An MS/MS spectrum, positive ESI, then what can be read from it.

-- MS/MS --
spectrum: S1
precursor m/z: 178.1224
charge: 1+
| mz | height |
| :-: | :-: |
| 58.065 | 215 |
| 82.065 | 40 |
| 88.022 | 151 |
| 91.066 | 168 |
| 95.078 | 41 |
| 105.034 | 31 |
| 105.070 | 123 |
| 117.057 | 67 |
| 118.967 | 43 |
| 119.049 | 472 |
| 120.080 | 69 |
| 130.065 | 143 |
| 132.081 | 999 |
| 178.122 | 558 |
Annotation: The ion is C11H16NO+. RT 198 s.
Annotated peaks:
- 178.122: precursor
- 132.081: C9H10N+
- 130.065: C9H8N+
- 120.080: C8H10N+
- 119.049: C8H7O+
- 105.070: C8H9+
- 82.065: C5H8N+
- 58.065: C3H8N+
Structure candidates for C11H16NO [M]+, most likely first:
- 20% trimethyl(phenacyl)azanium, C[N+](C)(C)CC(=O)c1ccccc1
- 80% not listed

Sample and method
MS platform: Q Exactive
Run type: blank
Dataset: BAAT knockout mouse metabolome
MassIVE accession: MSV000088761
